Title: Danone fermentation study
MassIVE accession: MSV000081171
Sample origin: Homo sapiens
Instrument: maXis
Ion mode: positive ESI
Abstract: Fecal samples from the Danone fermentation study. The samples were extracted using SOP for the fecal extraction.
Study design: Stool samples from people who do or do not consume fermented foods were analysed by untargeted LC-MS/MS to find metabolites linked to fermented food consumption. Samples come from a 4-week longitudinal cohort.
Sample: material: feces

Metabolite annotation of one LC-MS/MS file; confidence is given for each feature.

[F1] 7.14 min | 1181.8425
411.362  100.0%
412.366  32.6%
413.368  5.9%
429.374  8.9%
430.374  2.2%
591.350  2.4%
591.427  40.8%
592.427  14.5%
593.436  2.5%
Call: Composition C70H117O14+; not identified further. Estimated probability 0.92.
Structure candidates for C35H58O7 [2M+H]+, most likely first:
- CCC(CCC(C)C1CCC2C3C(=O)C=C4CC(OC5OC(CO)C(O)C(O)C5O)CCC4(C)C3CCC12C)C(C)C: 0.30
- other: 0.70
Peaks:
- 411.362: C29H47O+
- 429.374: C29H49O2+

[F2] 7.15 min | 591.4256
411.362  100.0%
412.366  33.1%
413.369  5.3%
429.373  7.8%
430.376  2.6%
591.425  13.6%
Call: Ion C35H59O7+, likely [M+H]+ of C35H58O7; structure open. Estimated probability 0.95.
Structure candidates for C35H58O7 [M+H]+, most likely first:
- CCC(CCC(C)C1CCC2C3C(=O)C=C4CC(OC5OC(CO)C(O)C(O)C5O)CCC4(C)C3CCC12C)C(C)C: 0.47
- other: 0.53
Peaks:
- 411.362: C29H47O+ (loss of C6H12O6)
- 429.373: C29H49O2+ (loss of C6H10O5)
- 591.425: C35H59O7+ precursor

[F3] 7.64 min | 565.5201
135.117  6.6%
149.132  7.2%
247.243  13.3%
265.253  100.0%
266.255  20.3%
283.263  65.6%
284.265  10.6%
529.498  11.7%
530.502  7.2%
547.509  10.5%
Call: Composition C36H69O4+; not identified further. Class: Fatty Acyls. Estimated probability 1.00.
Peaks:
- 135.117: C10H15+
- 149.132: C11H17+
- 265.253: C18H33O+
- 283.263: C18H35O2+
- 529.498: C36H65O2+ (loss of 2 H2O)
- 547.509: C36H67O3+ (loss of H2O)

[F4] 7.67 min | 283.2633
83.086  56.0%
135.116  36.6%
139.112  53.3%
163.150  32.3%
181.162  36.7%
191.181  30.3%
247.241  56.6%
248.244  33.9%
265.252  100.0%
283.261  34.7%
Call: Composition C18H35O2+; not identified further. Estimated probability 1.00.
Peaks:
- 83.086: C6H11+
- 135.116: C10H15+ (loss of C8H20O2)
- 139.112: C9H15O+ (loss of C9H20O)
- 247.241: C18H31+ (loss of 2 H2O)
- 265.252: C18H33O+ (loss of H2O)
- 283.261: C18H35O2+ precursor

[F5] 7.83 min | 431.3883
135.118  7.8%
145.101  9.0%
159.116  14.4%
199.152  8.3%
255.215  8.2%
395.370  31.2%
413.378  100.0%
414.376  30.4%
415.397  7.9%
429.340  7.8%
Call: Composition C29H51O2+; not identified further. Estimated probability 0.96.
Peaks:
- 145.101: C11H13+
- 413.378: C29H49O+ (loss of H2O)

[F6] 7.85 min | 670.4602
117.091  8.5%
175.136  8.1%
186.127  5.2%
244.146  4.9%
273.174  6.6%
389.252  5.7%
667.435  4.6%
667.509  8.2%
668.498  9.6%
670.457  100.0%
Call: No annotation.

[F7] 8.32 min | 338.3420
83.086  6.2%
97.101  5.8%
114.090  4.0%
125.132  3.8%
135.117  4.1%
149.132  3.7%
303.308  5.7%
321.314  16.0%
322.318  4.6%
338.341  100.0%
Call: Ion C22H44NO+, likely [M+H]+ of C22H43NO; structure open. Class: Fatty Acyls. Estimated probability 0.97.
Peaks:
- 83.086: C6H11+
- 97.101: C7H13+
- 125.132: C9H17+
- 135.117: C10H15+
- 321.314: C22H41O+ (loss of NH3)
- 338.341: C22H44NO+ precursor

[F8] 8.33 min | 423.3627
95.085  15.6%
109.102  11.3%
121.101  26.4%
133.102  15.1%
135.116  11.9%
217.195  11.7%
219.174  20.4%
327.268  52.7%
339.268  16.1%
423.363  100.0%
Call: Best ion formula, uncertain: C30H47O+. Estimated probability 0.88.
Peaks:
- 95.085: C7H11+
- 109.102: C8H13+
- 121.101: C9H13+
- 133.102: C10H13+
- 135.116: C10H15+
- 217.195: C16H25+
- 219.174: C15H23O+
- 327.268: C23H35O+ (loss of C7H12)
- 339.268: C24H35O+ (loss of C6H12)
- 423.363: C30H47O+ precursor

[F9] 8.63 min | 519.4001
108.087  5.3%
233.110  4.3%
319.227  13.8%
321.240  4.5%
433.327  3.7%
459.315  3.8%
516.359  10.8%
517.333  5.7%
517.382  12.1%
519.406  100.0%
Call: Unknown.

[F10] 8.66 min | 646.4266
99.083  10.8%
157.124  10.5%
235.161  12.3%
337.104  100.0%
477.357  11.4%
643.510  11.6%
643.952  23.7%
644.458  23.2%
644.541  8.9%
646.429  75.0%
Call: Not annotated.

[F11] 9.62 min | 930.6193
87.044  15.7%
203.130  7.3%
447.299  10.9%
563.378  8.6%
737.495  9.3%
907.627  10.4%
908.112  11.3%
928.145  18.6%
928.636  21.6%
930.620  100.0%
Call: Unknown.

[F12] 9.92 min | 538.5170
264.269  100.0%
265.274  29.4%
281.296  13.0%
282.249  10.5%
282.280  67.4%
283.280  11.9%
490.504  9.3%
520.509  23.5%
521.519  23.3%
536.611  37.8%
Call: [M+H]+ of Cer 18:1;O2/16:0, C34H67NO3 (rule-based lipid annotation). Double-bond positions are not determined.
Peaks:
- 264.269: C18H34N+
- 282.280: C18H36NO+
- 520.509: C34H66NO2+ (loss of H2O)

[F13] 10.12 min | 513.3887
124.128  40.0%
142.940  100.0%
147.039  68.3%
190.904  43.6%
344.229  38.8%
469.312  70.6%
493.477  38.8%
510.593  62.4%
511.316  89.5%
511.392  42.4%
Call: Unknown.

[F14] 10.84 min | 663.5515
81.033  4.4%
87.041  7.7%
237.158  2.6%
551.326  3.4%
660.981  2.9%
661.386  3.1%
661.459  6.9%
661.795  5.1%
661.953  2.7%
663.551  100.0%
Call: Unknown.

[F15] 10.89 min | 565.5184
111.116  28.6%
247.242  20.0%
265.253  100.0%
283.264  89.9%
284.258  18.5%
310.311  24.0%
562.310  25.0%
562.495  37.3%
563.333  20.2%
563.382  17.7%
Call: Composition C36H69O4+; not identified further. Class: Fatty Acyls. Estimated probability 0.99.
Peaks:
- 111.116: C8H15+
- 247.242: C18H31+
- 265.253: C18H33O+
- 283.264: C18H35O2+

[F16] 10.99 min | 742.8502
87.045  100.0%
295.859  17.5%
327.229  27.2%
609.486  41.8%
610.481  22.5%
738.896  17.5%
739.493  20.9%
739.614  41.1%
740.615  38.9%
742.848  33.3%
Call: No annotation.

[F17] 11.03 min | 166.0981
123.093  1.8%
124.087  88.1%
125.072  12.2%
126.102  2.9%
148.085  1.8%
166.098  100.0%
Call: Ion C8H12N3O+, likely [M+H]+ of C8H11N3O; structure open. Estimated probability 0.99.
Structure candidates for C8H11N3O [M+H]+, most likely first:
- N-(4,6-dimethylpyrimidin-2-yl)acetamide, CC(=O)Nc1nc(C)cc(C)n1: 0.05
- N-(2,5-dimethylpyrimidin-4-yl)acetamide, CC(=O)Nc1nc(C)ncc1C (in silico): 0.05
- other: 0.90
Peaks:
- 124.087: C6H10N3+ (loss of C2H2O)
- 125.072: C6H9N2O+ (loss of C2H3N)
- 166.098: C8H12N3O+ precursor
